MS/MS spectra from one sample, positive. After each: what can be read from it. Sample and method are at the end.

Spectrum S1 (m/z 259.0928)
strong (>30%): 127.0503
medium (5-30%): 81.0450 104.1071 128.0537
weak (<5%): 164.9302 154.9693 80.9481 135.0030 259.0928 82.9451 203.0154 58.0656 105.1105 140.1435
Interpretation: Likely formula C10H14N2O6 ([M+H]+, ion C10H15N2O6+). (p = 0.97). Retention time: 0.3 min.
Peak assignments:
81.0450: C4H5N2+
127.0503: C5H7N2O2+
259.0928: C10H15N2O6+ (precursor)
Chance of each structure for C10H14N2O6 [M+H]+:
Imidazoleacetic acid riboside, O=C(O)Cc1cn(C2OC(CO)C(O)C2O)cn1 35%
O=C(O)Cc1cncn1C1OC(CO)C(O)C1O 5%
other 60%

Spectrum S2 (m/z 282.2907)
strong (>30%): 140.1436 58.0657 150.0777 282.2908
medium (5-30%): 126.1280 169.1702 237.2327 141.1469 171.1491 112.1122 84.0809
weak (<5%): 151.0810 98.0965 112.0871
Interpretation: Likely formula C17H35N3 ([M+H]+, ion C17H36N3+). (p = 0.93). Retention time: 0.3 min.
Peak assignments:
58.0657: C3H8N+
84.0809: C5H10N+
112.1122: C7H14N+
126.1280: C8H16N+
140.1436: C9H18N+
169.1702: C10H21N2+
237.2327: C15H29N2+
282.2908: C17H36N3+ (precursor)
Chance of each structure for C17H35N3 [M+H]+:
CC1CN(C)C(C)CC1NC1CC(C)(C)NC(C)(C)C1 12%
other 88%

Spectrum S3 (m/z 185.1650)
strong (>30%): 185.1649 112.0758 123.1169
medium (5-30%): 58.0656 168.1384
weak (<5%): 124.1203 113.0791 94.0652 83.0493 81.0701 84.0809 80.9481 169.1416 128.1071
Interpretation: The ion is C10H21N2O+. (p = 1.00). Retention time: 0.3 min.
Peak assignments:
58.0656: C3H8N+
81.0701: C6H9+
83.0493: C5H7O+
94.0652: C6H8N+
112.0758: C6H10NO+
123.1169: C9H15+
168.1384: C10H18NO+
185.1649: C10H21N2O+ (precursor)

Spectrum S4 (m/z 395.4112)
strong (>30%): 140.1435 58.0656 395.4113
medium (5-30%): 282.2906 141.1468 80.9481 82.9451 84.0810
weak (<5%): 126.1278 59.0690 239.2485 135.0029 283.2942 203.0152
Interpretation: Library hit: HALS: 61260-55-7; C24H50N4; [M+H]+; CC1(C)CC(NCCCCCCNC2CC(C)(C)NC(C)(C)C2)CC(C)(C)N1. No standard was run, so an isomer is possible. Compound class: Organoheterocyclic compounds. Retention time: 0.2 min.
Peak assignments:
58.0656: C3H8N+
84.0810: C5H10N+ tetrahydropyridinium (piperidine type)
126.1278: C8H16N+
140.1435: C9H18N+
239.2485: C15H31N2+
282.2906: C17H36N3+
395.4113: C24H51N4+ (precursor)

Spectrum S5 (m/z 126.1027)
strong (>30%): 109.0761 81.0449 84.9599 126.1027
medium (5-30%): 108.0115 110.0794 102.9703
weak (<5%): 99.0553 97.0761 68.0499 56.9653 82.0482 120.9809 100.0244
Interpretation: Likely formula C6H11N3 ([M+H]+, ion C6H12N3+). (p = 0.98). Retention time: 0.3 min.
Peak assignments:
81.0449: C4H5N2+
97.0761: C5H9N2+
109.0761: C6H9N2+
126.1027: C6H12N3+ (precursor)

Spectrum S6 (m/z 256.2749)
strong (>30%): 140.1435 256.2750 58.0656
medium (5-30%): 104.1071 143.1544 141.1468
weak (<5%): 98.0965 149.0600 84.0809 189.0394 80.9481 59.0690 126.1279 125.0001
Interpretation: Likely formula C15H33N3 ([M+H]+, ion C15H34N3+). (p = 0.96). Retention time: 0.3 min.
Peak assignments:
58.0656: C3H8N+
98.0965: C6H12N+
140.1435: C9H18N+
143.1544: C8H19N2+
256.2750: C15H34N3+ (precursor)
Chance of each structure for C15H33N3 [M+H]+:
N'-(2,2,6,6-tetramethylpiperidin-4-yl)hexane-1,6-diamine, CC1(C)CC(NCCCCCCN)CC(C)(C)N1 18%
other 82%

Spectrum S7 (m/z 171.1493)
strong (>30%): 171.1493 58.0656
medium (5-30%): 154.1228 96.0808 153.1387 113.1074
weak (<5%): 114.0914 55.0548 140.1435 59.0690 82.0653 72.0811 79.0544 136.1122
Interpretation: Likely formula C9H18N2O ([M+H]+, ion C9H19N2O+). (p = 0.98). Retention time: 0.3 min.
Peak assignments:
55.0548: C4H7+
58.0656: C3H8N+
96.0808: C6H10N+
113.1074: C6H13N2+
114.0914: C6H12NO+
153.1387: C9H17N2+
154.1228: C9H16NO+
171.1493: C9H19N2O+ (precursor)
Chance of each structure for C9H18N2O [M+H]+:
CC1(C)CC(=NO)CC(C)(C)N1 38%
other 62%

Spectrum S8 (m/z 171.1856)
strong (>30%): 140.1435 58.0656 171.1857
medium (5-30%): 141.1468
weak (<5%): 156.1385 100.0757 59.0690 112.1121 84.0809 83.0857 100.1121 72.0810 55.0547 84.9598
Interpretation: Likely formula C10H22N2 ([M+H]+, ion C10H23N2+). (p = 0.93). Retention time: 0.2 min.
Peak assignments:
58.0656: C3H8N+
140.1435: C9H18N+
171.1857: C10H23N2+ (precursor)
Chance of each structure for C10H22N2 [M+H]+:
N,2,2,6,6-pentamethylpiperidin-4-amine, CNC1CC(C)(C)NC(C)(C)C1 40%
other 60%

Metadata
Species: Mus musculus
Instrument: Q Exactive
Material: serum
Method: C18 positive mode DDA Q Exactive
Dataset: Maternal Infant Mouse Antibiotics
Keywords: antibiotics, milk
